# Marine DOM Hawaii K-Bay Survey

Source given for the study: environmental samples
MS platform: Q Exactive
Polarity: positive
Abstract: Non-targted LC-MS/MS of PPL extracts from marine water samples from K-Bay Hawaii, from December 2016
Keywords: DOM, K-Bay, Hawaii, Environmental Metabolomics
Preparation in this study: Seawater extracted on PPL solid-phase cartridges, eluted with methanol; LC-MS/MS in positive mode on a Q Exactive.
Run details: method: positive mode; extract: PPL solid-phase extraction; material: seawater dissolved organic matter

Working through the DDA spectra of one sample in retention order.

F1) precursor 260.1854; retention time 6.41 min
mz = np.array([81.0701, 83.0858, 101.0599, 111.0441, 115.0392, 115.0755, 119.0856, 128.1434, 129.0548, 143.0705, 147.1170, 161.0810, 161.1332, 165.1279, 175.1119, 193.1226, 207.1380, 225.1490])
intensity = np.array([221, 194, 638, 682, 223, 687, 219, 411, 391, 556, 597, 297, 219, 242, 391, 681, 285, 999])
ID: The ion is C13H26NO4+. Estimated probability 1.00.
Peak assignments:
- 225.1490: C13H21O3+ (loss of H2O + NH3)
- 207.1380: C13H19O2+ (loss of 2 H2O + NH3)
- 193.1226: C12H17O2+ (loss of CH9NO2)
- 175.1119: C12H15O+ (loss of CH11NO3)
- 165.1279: C11H17O+ (loss of C2H9NO3)
- 161.1332: C12H17+ (loss of CH9NO4)
- 161.0810: C7H13O4+ (loss of C6H13N)
- 147.1170: C11H15+
- 143.0705: C7H11O3+
- 129.0548: C6H9O3+
- 119.0856: C9H11+
- 115.0755: C6H11O2+
- 115.0392: C5H7O3+
- 111.0441: C6H7O2+
- 101.0599: C5H9O2+
- 83.0858: C6H11+
- 81.0701: C6H9+

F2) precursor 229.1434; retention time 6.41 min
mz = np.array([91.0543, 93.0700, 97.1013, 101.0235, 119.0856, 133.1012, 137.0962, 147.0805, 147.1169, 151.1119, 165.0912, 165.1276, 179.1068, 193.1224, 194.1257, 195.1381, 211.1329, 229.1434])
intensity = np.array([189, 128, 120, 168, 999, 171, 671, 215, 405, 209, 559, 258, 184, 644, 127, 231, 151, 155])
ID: The ion is C12H21O4+. Estimated probability 1.00.
Peak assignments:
- 229.1434: C12H21O4+ (precursor)
- 211.1329: C12H19O3+ (loss of H2O)
- 193.1224: C12H17O2+ (loss of 2 H2O)
- 179.1068: C11H15O2+ (loss of CH6O2)
- 165.1276: C11H17O+ (loss of CH2O2 + H2O)
- 165.0912: C10H13O2+ (loss of C2H8O2)
- 151.1119: C10H15O+ (loss of C2H6O3)
- 147.1169: C11H15+ (loss of CH6O4)
- 147.0805: C10H11O+ (loss of C2H10O3)
- 137.0962: C9H13O+ (loss of C3H8O3)
- 133.1012: C10H13+ (loss of C2H8O4)
- 119.0856: C9H11+
- 101.0235: C4H5O3+
- 97.1013: C7H13+
- 93.0700: C7H9+
- 91.0543: C7H7+

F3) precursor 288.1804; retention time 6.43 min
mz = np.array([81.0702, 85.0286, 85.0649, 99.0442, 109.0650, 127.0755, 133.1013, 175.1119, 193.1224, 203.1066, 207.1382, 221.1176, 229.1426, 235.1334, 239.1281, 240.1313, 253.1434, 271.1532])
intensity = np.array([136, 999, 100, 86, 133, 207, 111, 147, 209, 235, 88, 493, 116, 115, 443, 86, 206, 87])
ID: The ion is C14H26NO5+. Estimated probability 0.99.
Peak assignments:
- 271.1532: C14H23O5+ (loss of NH3)
- 253.1434: C14H21O4+ (loss of H2O + NH3)
- 239.1281: C13H19O4+ (loss of CH7NO)
- 235.1334: C14H19O3+ (loss of 2 H2O + NH3)
- 229.1426: C12H21O4+ (loss of C2H5NO)
- 221.1176: C13H17O3+ (loss of CH9NO2)
- 207.1382: C13H19O2+ (loss of CH7NO3)
- 203.1066: C13H15O2+ (loss of CH11NO3)
- 193.1224: C12H17O2+ (loss of C2H9NO3)
- 175.1119: C12H15O+
- 133.1013: C10H13+
- 127.0755: C7H11O2+
- 109.0650: C7H9O+
- 99.0442: C5H7O2+
- 85.0649: C5H9O+
- 85.0286: C4H5O2+
- 81.0702: C6H9+

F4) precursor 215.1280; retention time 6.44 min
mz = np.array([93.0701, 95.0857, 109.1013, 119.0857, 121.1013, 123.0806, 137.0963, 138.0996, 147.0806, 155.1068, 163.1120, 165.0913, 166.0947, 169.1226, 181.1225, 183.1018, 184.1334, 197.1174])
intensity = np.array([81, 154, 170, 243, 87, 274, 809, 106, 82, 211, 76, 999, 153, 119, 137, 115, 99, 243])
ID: The ion is C11H19O4+. Estimated probability 1.00.
Peak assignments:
- 197.1174: C11H17O3+ (loss of H2O)
- 183.1018: C10H15O3+ (loss of CH4O)
- 169.1226: C10H17O2+ (loss of CH2O2)
- 165.0913: C10H13O2+ (loss of CH6O2)
- 155.1068: C9H15O2+ (loss of C2H4O2)
- 147.0806: C10H11O+ (loss of CH8O3)
- 137.0963: C9H13O+ (loss of C2H6O3)
- 123.0806: C8H11O+ (loss of C3H8O3)
- 121.1013: C9H13+ (loss of C2H6O4)
- 119.0857: C9H11+ (loss of C2H8O4)
- 109.1013: C8H13+
- 95.0857: C7H11+
- 93.0701: C7H9+

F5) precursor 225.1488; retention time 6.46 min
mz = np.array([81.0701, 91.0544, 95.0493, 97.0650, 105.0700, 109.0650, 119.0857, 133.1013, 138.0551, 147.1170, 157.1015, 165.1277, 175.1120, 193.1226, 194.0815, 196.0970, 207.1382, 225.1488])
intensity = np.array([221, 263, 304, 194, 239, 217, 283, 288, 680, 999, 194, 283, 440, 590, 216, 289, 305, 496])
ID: The ion is C13H21O3+. Estimated probability 1.00. Possibly an in-source product of F1.
Peak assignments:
- 225.1488: C13H21O3+ (precursor)
- 207.1382: C13H19O2+ (loss of H2O)
- 193.1226: C12H17O2+ (loss of CH4O)
- 175.1120: C12H15O+ (loss of CH6O2)
- 165.1277: C11H17O+ (loss of C2H4O2)
- 157.1015: C12H13+ (loss of CH8O3)
- 147.1170: C11H15+ (loss of C2H6O3)
- 133.1013: C10H13+ (loss of C3H8O3)
- 119.0857: C9H11+
- 109.0650: C7H9O+
- 105.0700: C8H9+
- 97.0650: C6H9O+
- 95.0493: C6H7O+
- 91.0544: C7H7+
- 81.0701: C6H9+

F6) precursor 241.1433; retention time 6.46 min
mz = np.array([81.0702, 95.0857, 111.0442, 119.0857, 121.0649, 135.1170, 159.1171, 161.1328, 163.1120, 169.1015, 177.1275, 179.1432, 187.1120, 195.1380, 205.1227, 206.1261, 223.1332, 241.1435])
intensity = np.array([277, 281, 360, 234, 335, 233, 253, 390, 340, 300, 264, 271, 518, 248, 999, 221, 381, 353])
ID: Likely formula C13H20O4 ([M+H]+, ion C13H21O4+). Estimated probability 0.77.
Peak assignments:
- 241.1435: C13H21O4+ (precursor)
- 223.1332: C13H19O3+ (loss of H2O)
- 205.1227: C13H17O2+ (loss of 2 H2O)
- 195.1380: C12H19O2+ (loss of CH2O2)
- 187.1120: C13H15O+ (loss of 3 H2O)
- 179.1432: C12H19O+ (loss of CH2O3)
- 177.1275: C12H17O+ (loss of CH2O2 + H2O)
- 169.1015: C13H13+ (loss of H8O4)
- 163.1120: C11H15O+ (loss of C2H6O3)
- 161.1328: C12H17+ (loss of CH4O4)
- 159.1171: C12H15+ (loss of CH6O4)
- 135.1170: C10H15+
- 121.0649: C8H9O+
- 119.0857: C9H11+
- 111.0442: C6H7O2+
- 95.0857: C7H11+
- 81.0702: C6H9+

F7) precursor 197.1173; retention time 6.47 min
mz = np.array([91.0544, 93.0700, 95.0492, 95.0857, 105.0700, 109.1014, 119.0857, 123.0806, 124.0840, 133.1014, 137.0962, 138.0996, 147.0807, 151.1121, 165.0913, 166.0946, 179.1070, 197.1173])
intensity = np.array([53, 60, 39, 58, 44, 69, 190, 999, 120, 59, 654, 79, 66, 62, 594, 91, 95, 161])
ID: The ion is C11H17O3+. Estimated probability 1.00.
Peak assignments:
- 197.1173: C11H17O3+ (precursor)
- 179.1070: C11H15O2+ (loss of H2O)
- 165.0913: C10H13O2+ (loss of CH4O)
- 151.1121: C10H15O+ (loss of CH2O2)
- 147.0807: C10H11O+ (loss of CH6O2)
- 137.0962: C9H13O+ (loss of C2H4O2)
- 133.1014: C10H13+ (loss of CH2O2 + H2O)
- 123.0806: C8H11O+ (loss of C3H6O2)
- 119.0857: C9H11+ (loss of C2H6O3)
- 109.1014: C8H13+ (loss of C3H4O3)
- 105.0700: C8H9+ (loss of C3H8O3)
- 95.0857: C7H11+
- 93.0700: C7H9+
- 91.0544: C7H7+

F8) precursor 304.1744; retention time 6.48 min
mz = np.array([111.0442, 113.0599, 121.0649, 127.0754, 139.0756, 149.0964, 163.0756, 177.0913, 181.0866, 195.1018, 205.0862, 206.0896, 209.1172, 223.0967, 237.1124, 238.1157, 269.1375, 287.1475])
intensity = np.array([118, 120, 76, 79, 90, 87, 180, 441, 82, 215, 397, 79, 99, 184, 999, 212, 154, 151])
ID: Likely formula C14H22O6 ([M+NH4]+, ion C14H26NO6+). Estimated probability 0.94.
Peak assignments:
- 287.1475: C14H23O6+ (loss of NH3)
- 269.1375: C14H21O5+ (loss of H2O + NH3)
- 237.1124: C13H17O4+ (loss of CH9NO2)
- 223.0967: C12H15O4+ (loss of C2H11NO2)
- 209.1172: C12H17O3+ (loss of C2H9NO3)
- 205.0862: C12H13O3+ (loss of C2H13NO3)
- 195.1018: C11H15O3+
- 177.0913: C11H13O2+
- 163.0756: C10H11O2+
- 149.0964: C10H13O+
- 139.0756: C8H11O2+
- 127.0754: C7H11O2+
- 121.0649: C8H9O+
- 113.0599: C6H9O2+
- 111.0442: C6H7O2+

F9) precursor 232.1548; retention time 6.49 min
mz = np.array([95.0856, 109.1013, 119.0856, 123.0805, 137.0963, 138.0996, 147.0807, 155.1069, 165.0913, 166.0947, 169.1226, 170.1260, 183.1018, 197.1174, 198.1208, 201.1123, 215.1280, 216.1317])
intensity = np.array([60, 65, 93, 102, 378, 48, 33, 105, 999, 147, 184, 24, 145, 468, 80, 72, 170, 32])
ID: Likely formula C11H18O4 ([M+NH4]+, ion C11H22NO4+). Estimated probability 0.98.
Peak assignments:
- 215.1280: C11H19O4+ (loss of NH3)
- 201.1123: C10H17O4+ (loss of CH5N)
- 197.1174: C11H17O3+ (loss of H2O + NH3)
- 183.1018: C10H15O3+ (loss of CH7NO)
- 169.1226: C10H17O2+ (loss of CH5NO2)
- 165.0913: C10H13O2+ (loss of CH9NO2)
- 155.1069: C9H15O2+ (loss of C2H7NO2)
- 137.0963: C9H13O+ (loss of C2H9NO3)
- 123.0805: C8H11O+
- 119.0856: C9H11+
- 109.1013: C8H13+
- 95.0856: C7H11+

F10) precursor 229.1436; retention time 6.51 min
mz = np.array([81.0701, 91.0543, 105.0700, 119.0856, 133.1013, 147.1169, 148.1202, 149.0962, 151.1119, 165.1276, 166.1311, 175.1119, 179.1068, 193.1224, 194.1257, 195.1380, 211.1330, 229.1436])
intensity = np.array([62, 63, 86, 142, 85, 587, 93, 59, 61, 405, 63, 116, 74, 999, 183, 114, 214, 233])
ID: The ion is C12H21O4+. Estimated probability 1.00.
Peak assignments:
- 229.1436: C12H21O4+ (precursor)
- 211.1330: C12H19O3+ (loss of H2O)
- 193.1224: C12H17O2+ (loss of 2 H2O)
- 179.1068: C11H15O2+ (loss of CH6O2)
- 175.1119: C12H15O+ (loss of 3 H2O)
- 165.1276: C11H17O+ (loss of CH2O2 + H2O)
- 151.1119: C10H15O+ (loss of C2H6O3)
- 149.0962: C10H13O+ (loss of C2H8O3)
- 147.1169: C11H15+ (loss of CH6O4)
- 133.1013: C10H13+ (loss of C2H8O4)
- 119.0856: C9H11+
- 105.0700: C8H9+
- 91.0543: C7H7+
- 81.0701: C6H9+

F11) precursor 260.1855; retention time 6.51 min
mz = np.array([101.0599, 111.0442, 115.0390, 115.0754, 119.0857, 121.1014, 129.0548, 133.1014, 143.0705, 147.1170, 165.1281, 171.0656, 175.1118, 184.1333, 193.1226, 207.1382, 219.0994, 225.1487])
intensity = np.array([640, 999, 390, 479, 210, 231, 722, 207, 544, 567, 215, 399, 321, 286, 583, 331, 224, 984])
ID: The ion is C13H26NO4+. Estimated probability 1.00.
Peak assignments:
- 225.1487: C13H21O3+ (loss of H2O + NH3)
- 207.1382: C13H19O2+ (loss of 2 H2O + NH3)
- 193.1226: C12H17O2+ (loss of CH9NO2)
- 184.1333: C10H18NO2+ (loss of C3H8O2)
- 175.1118: C12H15O+ (loss of CH11NO3)
- 165.1281: C11H17O+ (loss of C2H9NO3)
- 147.1170: C11H15+
- 143.0705: C7H11O3+
- 133.1014: C10H13+
- 129.0548: C6H9O3+
- 121.1014: C9H13+
- 119.0857: C9H11+
- 115.0754: C6H11O2+
- 115.0390: C5H7O3+
- 111.0442: C6H7O2+
- 101.0599: C5H9O2+

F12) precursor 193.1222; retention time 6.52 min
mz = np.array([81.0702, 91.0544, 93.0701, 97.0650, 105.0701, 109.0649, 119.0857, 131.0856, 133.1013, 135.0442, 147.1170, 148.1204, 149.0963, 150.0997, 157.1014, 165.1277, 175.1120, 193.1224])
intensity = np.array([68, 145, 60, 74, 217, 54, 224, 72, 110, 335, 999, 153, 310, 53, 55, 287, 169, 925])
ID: The ion is C12H17O2+. May be an in-source fragment. Estimated probability 1.00. Co-elutes with F10, which gives this ion as a fragment: possibly formed in the source.
Peak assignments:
- 193.1224: C12H17O2+ (precursor)
- 175.1120: C12H15O+ (loss of H2O)
- 165.1277: C11H17O+ (loss of CO)
- 157.1014: C12H13+ (loss of 2 H2O)
- 149.0963: C10H13O+ (loss of C2H4O)
- 147.1170: C11H15+ (loss of CH2O2)
- 135.0442: C8H7O2+ (loss of C4H10)
- 133.1013: C10H13+ (loss of C2H4O2)
- 131.0856: C10H11+ (loss of C2H6O2)
- 119.0857: C9H11+ (loss of C3H6O2)
- 109.0649: C7H9O+ (loss of C5H8O)
- 105.0701: C8H9+ (loss of C4H8O2)
- 97.0650: C6H9O+ (loss of C6H8O)
- 93.0701: C7H9+
- 91.0544: C7H7+
- 81.0702: C6H9+

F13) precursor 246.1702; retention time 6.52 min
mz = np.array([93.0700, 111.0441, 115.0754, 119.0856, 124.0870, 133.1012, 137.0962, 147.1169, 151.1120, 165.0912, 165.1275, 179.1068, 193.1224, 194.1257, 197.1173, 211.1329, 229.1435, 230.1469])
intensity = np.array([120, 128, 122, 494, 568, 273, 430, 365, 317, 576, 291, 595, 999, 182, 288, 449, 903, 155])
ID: The ion is C12H24NO4+. Estimated probability 1.00.
Peak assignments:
- 229.1435: C12H21O4+ (loss of NH3)
- 211.1329: C12H19O3+ (loss of H2O + NH3)
- 197.1173: C11H17O3+ (loss of CH7NO)
- 193.1224: C12H17O2+ (loss of 2 H2O + NH3)
- 179.1068: C11H15O2+ (loss of CH9NO2)
- 165.1275: C11H17O+ (loss of CH7NO3)
- 165.0912: C10H13O2+ (loss of C2H11NO2)
- 151.1120: C10H15O+ (loss of C2H9NO3)
- 147.1169: C11H15+ (loss of CH9NO4)
- 137.0962: C9H13O+
- 133.1012: C10H13+
- 119.0856: C9H11+
- 115.0754: C6H11O2+
- 111.0441: C6H7O2+
- 93.0700: C7H9+

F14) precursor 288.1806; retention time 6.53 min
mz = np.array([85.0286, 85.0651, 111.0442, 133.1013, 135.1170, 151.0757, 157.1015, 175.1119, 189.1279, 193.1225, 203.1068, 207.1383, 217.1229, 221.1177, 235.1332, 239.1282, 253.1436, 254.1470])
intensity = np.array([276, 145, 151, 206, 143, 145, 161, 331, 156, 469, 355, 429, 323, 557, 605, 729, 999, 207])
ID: The ion is C14H26NO5+. Estimated probability 1.00.
Peak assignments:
- 253.1436: C14H21O4+ (loss of H2O + NH3)
- 239.1282: C13H19O4+ (loss of CH7NO)
- 235.1332: C14H19O3+ (loss of 2 H2O + NH3)
- 221.1177: C13H17O3+ (loss of CH9NO2)
- 217.1229: C14H17O2+ (loss of H9NO3)
- 207.1383: C13H19O2+ (loss of CH7NO3)
- 203.1068: C13H15O2+ (loss of CH11NO3)
- 193.1225: C12H17O2+ (loss of C2H9NO3)
- 189.1279: C13H17O+ (loss of CH9NO4)
- 175.1119: C12H15O+
- 157.1015: C12H13+
- 151.0757: C9H11O2+
- 135.1170: C10H15+
- 133.1013: C10H13+
- 111.0442: C6H7O2+
- 85.0651: C5H9O+
- 85.0286: C4H5O2+

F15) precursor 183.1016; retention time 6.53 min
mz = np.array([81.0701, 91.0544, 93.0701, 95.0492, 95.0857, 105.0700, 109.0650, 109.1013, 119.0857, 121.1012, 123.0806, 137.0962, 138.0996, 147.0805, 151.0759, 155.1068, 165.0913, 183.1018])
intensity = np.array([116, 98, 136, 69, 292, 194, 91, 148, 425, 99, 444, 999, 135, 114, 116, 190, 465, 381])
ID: The ion is C10H15O3+. Estimated probability 1.00.
Peak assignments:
- 183.1018: C10H15O3+ (precursor)
- 165.0913: C10H13O2+ (loss of H2O)
- 155.1068: C9H15O2+ (loss of CO)
- 151.0759: C9H11O2+ (loss of CH4O)
- 147.0805: C10H11O+ (loss of 2 H2O)
- 137.0962: C9H13O+ (loss of CH2O2)
- 123.0806: C8H11O+ (loss of C2H4O2)
- 121.1012: C9H13+ (loss of CH2O3)
- 119.0857: C9H11+ (loss of CH2O2 + H2O)
- 109.1013: C8H13+ (loss of C2H2O3)
- 109.0650: C7H9O+ (loss of C3H6O2)
- 105.0700: C8H9+ (loss of C2H6O3)
- 95.0857: C7H11+ (loss of C3H4O3)
- 95.0492: C6H7O+ (loss of C4H8O2)
- 93.0701: C7H9+ (loss of C3H6O3)
- 91.0544: C7H7+ (loss of C3H8O3)
- 81.0701: C6H9+

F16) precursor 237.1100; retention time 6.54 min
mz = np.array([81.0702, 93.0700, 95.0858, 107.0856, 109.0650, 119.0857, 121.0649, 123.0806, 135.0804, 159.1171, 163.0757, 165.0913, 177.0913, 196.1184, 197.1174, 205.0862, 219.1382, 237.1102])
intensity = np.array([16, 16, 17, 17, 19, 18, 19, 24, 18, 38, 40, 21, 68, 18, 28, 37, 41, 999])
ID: Likely formula C11H18O4 ([M+Na]+, ion C11H18NaO4+). Another ion of the same compound would help confirm this. Estimated probability 0.92.
Peak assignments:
- 237.1102: C11H18NaO4+ (precursor)
- 197.1174: C11H17O3+ (loss of HNaO)
- 177.0913: C11H13O2+ (loss of H5NaO2)
- 165.0913: C10H13O2+ (loss of CH5NaO2)
- 163.0757: C10H11O2+ (loss of CH7NaO2)
- 135.0804: C9H11O+
- 123.0806: C8H11O+
- 121.0649: C8H9O+
- 119.0857: C9H11+
- 109.0650: C7H9O+
- 107.0856: C8H11+
- 95.0858: C7H11+
- 93.0700: C7H9+
- 81.0702: C6H9+

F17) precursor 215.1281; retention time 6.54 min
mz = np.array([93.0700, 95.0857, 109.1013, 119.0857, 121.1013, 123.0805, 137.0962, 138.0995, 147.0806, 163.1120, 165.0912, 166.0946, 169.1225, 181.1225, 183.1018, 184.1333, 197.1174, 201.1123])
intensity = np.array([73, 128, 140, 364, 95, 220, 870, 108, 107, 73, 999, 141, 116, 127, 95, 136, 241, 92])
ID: The ion is C11H19O4+. Estimated probability 1.00.
Peak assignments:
- 201.1123: C10H17O4+ (loss of CH2)
- 197.1174: C11H17O3+ (loss of H2O)
- 183.1018: C10H15O3+ (loss of CH4O)
- 169.1225: C10H17O2+ (loss of CH2O2)
- 165.0912: C10H13O2+ (loss of CH6O2)
- 147.0806: C10H11O+ (loss of CH8O3)
- 137.0962: C9H13O+ (loss of C2H6O3)
- 123.0805: C8H11O+ (loss of C3H8O3)
- 121.1013: C9H13+ (loss of C2H6O4)
- 119.0857: C9H11+ (loss of C2H8O4)
- 109.1013: C8H13+
- 95.0857: C7H11+
- 93.0700: C7H9+

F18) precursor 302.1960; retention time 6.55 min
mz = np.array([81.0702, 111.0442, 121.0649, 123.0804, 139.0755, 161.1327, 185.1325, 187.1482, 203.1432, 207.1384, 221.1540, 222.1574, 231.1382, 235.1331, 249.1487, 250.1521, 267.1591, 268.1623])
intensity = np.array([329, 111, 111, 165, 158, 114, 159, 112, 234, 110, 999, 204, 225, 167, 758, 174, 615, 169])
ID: Likely formula C15H24O5 ([M+NH4]+, ion C15H28NO5+). Estimated probability 0.97.
Peak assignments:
- 267.1591: C15H23O4+ (loss of H2O + NH3)
- 249.1487: C15H21O3+ (loss of 2 H2O + NH3)
- 235.1331: C14H19O3+ (loss of CH9NO2)
- 231.1382: C15H19O2+ (loss of H9NO3)
- 221.1540: C14H21O2+ (loss of CH7NO3)
- 207.1384: C13H19O2+ (loss of C2H9NO3)
- 203.1432: C14H19O+ (loss of CH9NO4)
- 187.1482: C14H19+
- 185.1325: C14H17+
- 161.1327: C12H17+
- 139.0755: C8H11O2+
- 123.0804: C8H11O+
- 121.0649: C8H9O+
- 111.0442: C6H7O2+
- 81.0702: C6H9+

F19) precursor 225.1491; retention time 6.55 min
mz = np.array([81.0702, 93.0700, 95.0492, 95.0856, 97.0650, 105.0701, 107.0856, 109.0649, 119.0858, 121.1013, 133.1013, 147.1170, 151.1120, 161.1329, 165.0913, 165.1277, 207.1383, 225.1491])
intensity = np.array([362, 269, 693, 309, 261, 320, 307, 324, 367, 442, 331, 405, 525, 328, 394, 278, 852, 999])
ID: The ion is C13H21O3+. Estimated probability 1.00.
Peak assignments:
- 225.1491: C13H21O3+ (precursor)
- 207.1383: C13H19O2+ (loss of H2O)
- 165.1277: C11H17O+ (loss of C2H4O2)
- 165.0913: C10H13O2+ (loss of C3H8O)
- 161.1329: C12H17+ (loss of CH2O2 + H2O)
- 151.1120: C10H15O+ (loss of C3H6O2)
- 147.1170: C11H15+ (loss of C2H6O3)
- 133.1013: C10H13+ (loss of C3H8O3)
- 121.1013: C9H13+
- 119.0858: C9H11+
- 109.0649: C7H9O+
- 107.0856: C8H11+
- 105.0701: C8H9+
- 97.0650: C6H9O+
- 95.0856: C7H11+
- 95.0492: C6H7O+
- 93.0700: C7H9+
- 81.0702: C6H9+

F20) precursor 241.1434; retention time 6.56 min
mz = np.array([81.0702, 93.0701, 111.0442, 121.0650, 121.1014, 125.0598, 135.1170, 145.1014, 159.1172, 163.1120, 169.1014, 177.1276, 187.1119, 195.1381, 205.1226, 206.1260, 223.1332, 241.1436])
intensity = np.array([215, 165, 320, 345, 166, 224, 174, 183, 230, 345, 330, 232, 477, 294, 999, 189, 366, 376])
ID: The ion is C13H21O4+. Estimated probability 1.00.
Peak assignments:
- 241.1436: C13H21O4+ (precursor)
- 223.1332: C13H19O3+ (loss of H2O)
- 205.1226: C13H17O2+ (loss of 2 H2O)
- 195.1381: C12H19O2+ (loss of CH2O2)
- 187.1119: C13H15O+ (loss of 3 H2O)
- 177.1276: C12H17O+ (loss of CH2O2 + H2O)
- 169.1014: C13H13+ (loss of H8O4)
- 163.1120: C11H15O+ (loss of C2H6O3)
- 159.1172: C12H15+ (loss of CH6O4)
- 145.1014: C11H13+ (loss of C2H8O4)
- 135.1170: C10H15+
- 125.0598: C7H9O2+
- 121.1014: C9H13+
- 121.0650: C8H9O+
- 111.0442: C6H7O2+
- 93.0701: C7H9+
- 81.0702: C6H9+

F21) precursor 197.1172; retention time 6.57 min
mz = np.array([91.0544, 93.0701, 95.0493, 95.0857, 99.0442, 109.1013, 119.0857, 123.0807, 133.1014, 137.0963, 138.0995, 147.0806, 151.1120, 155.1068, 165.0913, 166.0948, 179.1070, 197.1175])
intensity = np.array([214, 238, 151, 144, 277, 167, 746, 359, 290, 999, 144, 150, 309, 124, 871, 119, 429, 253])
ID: The ion is C11H17O3+. Estimated probability 1.00.
Peak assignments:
- 197.1175: C11H17O3+ (precursor)
- 179.1070: C11H15O2+ (loss of H2O)
- 165.0913: C10H13O2+ (loss of CH4O)
- 155.1068: C9H15O2+ (loss of C2H2O)
- 151.1120: C10H15O+ (loss of CH2O2)
- 147.0806: C10H11O+ (loss of CH6O2)
- 137.0963: C9H13O+ (loss of C2H4O2)
- 133.1014: C10H13+ (loss of CH2O2 + H2O)
- 123.0807: C8H11O+ (loss of C3H6O2)
- 119.0857: C9H11+ (loss of C2H6O3)
- 109.1013: C8H13+ (loss of C3H4O3)
- 99.0442: C5H7O2+ (loss of C6H10O)
- 95.0857: C7H11+
- 95.0493: C6H7O+
- 93.0701: C7H9+
- 91.0544: C7H7+

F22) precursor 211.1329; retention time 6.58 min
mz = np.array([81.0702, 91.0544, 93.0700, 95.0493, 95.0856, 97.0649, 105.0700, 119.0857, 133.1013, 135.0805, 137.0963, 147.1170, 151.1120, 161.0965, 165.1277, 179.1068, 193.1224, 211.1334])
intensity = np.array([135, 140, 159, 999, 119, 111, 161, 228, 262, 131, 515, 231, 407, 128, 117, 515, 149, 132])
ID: Level 3: related to the [M+H]+ ion of Methyl jasmonate, CCC=CCC1C(=O)CCC1CC(=O)OC, with -CH2 (-14.0157 Da). Ion C12H19O3+, neutral C12H18O3. Likely change: one CH2 fewer (demethylated form or lower homolog). The formula is firmer than the structure.
Peak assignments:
- 211.1334: C12H19O3+ (precursor)
- 193.1224: C12H17O2+ (loss of H2O)
- 179.1068: C11H15O2+ (loss of CH4O)
- 165.1277: C11H17O+ (loss of CH2O2)
- 161.0965: C11H13O+ (loss of CH6O2)
- 151.1120: C10H15O+ (loss of C2H4O2)
- 147.1170: C11H15+ (loss of CH2O2 + H2O)
- 137.0963: C9H13O+ (loss of C3H6O2)
- 135.0805: C9H11O+ (loss of C3H8O2)
- 133.1013: C10H13+ (loss of C2H6O3)
- 119.0857: C9H11+ (loss of C3H8O3)
- 105.0700: C8H9+
- 97.0649: C6H9O+
- 95.0856: C7H11+
- 95.0493: C6H7O+
- 93.0700: C7H9+
- 91.0544: C7H7+
- 81.0702: C6H9+

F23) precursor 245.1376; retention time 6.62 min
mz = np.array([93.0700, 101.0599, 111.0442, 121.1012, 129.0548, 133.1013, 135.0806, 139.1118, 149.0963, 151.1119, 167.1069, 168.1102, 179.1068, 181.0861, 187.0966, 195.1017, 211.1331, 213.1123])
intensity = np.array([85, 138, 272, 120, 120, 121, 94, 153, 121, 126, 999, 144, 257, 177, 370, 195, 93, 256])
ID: Likely formula C12H20O5 ([M+H]+, ion C12H21O5+). Estimated probability 0.92.
Peak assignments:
- 213.1123: C11H17O4+ (loss of CH4O)
- 195.1017: C11H15O3+ (loss of CH6O2)
- 187.0966: C9H15O4+ (loss of C3H6O)
- 181.0861: C10H13O3+ (loss of C2H8O2)
- 179.1068: C11H15O2+ (loss of CH6O3)
- 167.1069: C10H15O2+ (loss of C2H6O3)
- 151.1119: C10H15O+ (loss of C2H6O4)
- 149.0963: C10H13O+ (loss of C2H8O4)
- 139.1118: C9H15O+
- 135.0806: C9H11O+
- 133.1013: C10H13+
- 129.0548: C6H9O3+
- 121.1012: C9H13+
- 111.0442: C6H7O2+
- 101.0599: C5H9O2+
- 93.0700: C7H9+

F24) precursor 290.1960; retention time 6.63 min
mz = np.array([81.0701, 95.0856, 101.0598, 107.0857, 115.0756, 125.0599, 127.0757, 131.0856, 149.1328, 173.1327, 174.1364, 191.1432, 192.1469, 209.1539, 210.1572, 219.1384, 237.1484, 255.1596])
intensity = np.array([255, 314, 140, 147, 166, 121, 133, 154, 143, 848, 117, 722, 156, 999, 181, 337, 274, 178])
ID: Likely formula C14H24O5 ([M+NH4]+, ion C14H28NO5+). Estimated probability 0.96.
Peak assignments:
- 255.1596: C14H23O4+ (loss of H2O + NH3)
- 237.1484: C14H21O3+ (loss of 2 H2O + NH3)
- 219.1384: C14H19O2+ (loss of H9NO3)
- 209.1539: C13H21O2+ (loss of CH7NO3)
- 191.1432: C13H19O+ (loss of CH9NO4)
- 173.1327: C13H17+
- 149.1328: C11H17+
- 131.0856: C10H11+
- 127.0757: C7H11O2+
- 125.0599: C7H9O2+
- 115.0756: C6H11O2+
- 107.0857: C8H11+
- 101.0598: C5H9O2+
- 95.0856: C7H11+
- 81.0701: C6H9+

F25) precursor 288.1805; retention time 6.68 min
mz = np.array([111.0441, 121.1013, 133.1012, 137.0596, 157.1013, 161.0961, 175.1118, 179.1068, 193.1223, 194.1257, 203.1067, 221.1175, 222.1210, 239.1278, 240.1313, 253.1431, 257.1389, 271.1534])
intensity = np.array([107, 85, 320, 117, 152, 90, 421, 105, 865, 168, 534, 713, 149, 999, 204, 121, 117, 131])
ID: Likely formula C14H22O5 ([M+NH4]+, ion C14H26NO5+). Estimated probability 0.97.
Peak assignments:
- 271.1534: C14H23O5+ (loss of NH3)
- 257.1389: C13H21O5+ (loss of CH5N)
- 253.1431: C14H21O4+ (loss of H2O + NH3)
- 239.1278: C13H19O4+ (loss of CH7NO)
- 221.1175: C13H17O3+ (loss of CH9NO2)
- 203.1067: C13H15O2+ (loss of CH11NO3)
- 193.1223: C12H17O2+ (loss of C2H9NO3)
- 179.1068: C11H15O2+
- 175.1118: C12H15O+
- 161.0961: C11H13O+
- 157.1013: C12H13+
- 137.0596: C8H9O2+
- 133.1012: C10H13+
- 121.1013: C9H13+
- 111.0441: C6H7O2+

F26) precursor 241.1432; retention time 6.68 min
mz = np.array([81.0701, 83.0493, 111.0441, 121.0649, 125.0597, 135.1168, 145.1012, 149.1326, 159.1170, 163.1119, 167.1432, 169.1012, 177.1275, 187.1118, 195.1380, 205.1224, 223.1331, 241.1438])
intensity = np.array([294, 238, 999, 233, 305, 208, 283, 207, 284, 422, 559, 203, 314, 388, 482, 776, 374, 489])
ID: The ion is C13H21O4+. Estimated probability 0.97.
Peak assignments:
- 241.1438: C13H21O4+ (precursor)
- 223.1331: C13H19O3+ (loss of H2O)
- 205.1224: C13H17O2+ (loss of 2 H2O)
- 195.1380: C12H19O2+ (loss of CH2O2)
- 187.1118: C13H15O+ (loss of 3 H2O)
- 177.1275: C12H17O+ (loss of CH2O2 + H2O)
- 169.1012: C13H13+ (loss of H8O4)
- 167.1432: C11H19O+ (loss of C2H2O3)
- 163.1119: C11H15O+ (loss of C2H6O3)
- 159.1170: C12H15+ (loss of CH6O4)
- 149.1326: C11H17+ (loss of C2H4O4)
- 145.1012: C11H13+ (loss of C2H8O4)
- 135.1168: C10H15+
- 125.0597: C7H9O2+
- 121.0649: C8H9O+
- 111.0441: C6H7O2+
- 83.0493: C5H7O+
- 81.0701: C6H9+

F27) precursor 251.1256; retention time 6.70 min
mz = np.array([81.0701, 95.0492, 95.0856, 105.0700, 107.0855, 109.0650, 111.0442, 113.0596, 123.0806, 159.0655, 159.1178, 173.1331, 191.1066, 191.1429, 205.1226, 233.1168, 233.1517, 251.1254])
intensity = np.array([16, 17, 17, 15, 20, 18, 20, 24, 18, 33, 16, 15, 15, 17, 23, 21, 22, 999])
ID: Likely formula C12H20O4 ([M+Na]+, ion C12H20NaO4+). Estimated probability 0.97.
Peak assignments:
- 251.1254: C12H20NaO4+ (precursor)
- 191.1066: C12H15O2+ (loss of H5NaO2)
- 159.1178: C12H15+ (loss of H5NaO4)
- 159.0655: C7H11O4+ (loss of C5H9Na)
- 123.0806: C8H11O+
- 113.0596: C6H9O2+
- 111.0442: C6H7O2+
- 109.0650: C7H9O+
- 107.0855: C8H11+
- 105.0700: C8H9+
- 95.0856: C7H11+
- 95.0492: C6H7O+
- 81.0701: C6H9+

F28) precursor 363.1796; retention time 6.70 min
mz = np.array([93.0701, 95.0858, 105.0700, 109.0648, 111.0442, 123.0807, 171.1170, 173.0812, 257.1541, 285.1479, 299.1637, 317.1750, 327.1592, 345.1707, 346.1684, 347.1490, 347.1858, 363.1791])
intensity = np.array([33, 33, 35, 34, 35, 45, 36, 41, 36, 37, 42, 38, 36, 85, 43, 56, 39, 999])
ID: Likely formula C20H26O6 ([M+H]+, ion C20H27O6+). Estimated probability 0.83.
Peak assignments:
- 363.1791: C20H27O6+ (precursor)
- 347.1490: C19H23O6+ (loss of CH4)
- 345.1707: C20H25O5+ (loss of H2O)
- 327.1592: C20H23O4+ (loss of 2 H2O)
- 317.1750: C19H25O4+ (loss of CH2O2)
- 299.1637: C19H23O3+ (loss of CH2O2 + H2O)
- 285.1479: C18H21O3+ (loss of C2H6O3)
- 257.1541: C17H21O2+
- 173.0812: C8H13O4+
- 171.1170: C13H15+
- 123.0807: C8H11O+
- 111.0442: C6H7O2+
- 109.0648: C7H9O+
- 105.0700: C8H9+
- 95.0858: C7H11+
- 93.0701: C7H9+

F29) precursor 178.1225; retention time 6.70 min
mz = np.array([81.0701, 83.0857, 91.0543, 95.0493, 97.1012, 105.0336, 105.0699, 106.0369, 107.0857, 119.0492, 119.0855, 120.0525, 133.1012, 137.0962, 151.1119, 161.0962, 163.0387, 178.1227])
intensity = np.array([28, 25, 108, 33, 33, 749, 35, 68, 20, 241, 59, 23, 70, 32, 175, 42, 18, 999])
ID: The ion is C11H16NO+. Estimated probability 1.00.
Peak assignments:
- 178.1227: C11H16NO+ (precursor)
- 161.0962: C11H13O+ (loss of NH3)
- 151.1119: C10H15O+ (loss of HCN)
- 137.0962: C9H13O+ (loss of C2H3N)
- 133.1012: C10H13+ (loss of CH3NO)
- 119.0855: C9H11+ (loss of C2H5NO)
- 119.0492: C8H7O+ (loss of C3H9N)
- 105.0699: C8H9+ (loss of C3H7NO)
- 105.0336: C7H5O+ (loss of C4H11N)
- 97.1012: C7H13+ (loss of C4H3NO)
- 95.0493: C6H7O+ (loss of C5H9N)
- 91.0543: C7H7+ (loss of C4H9NO)
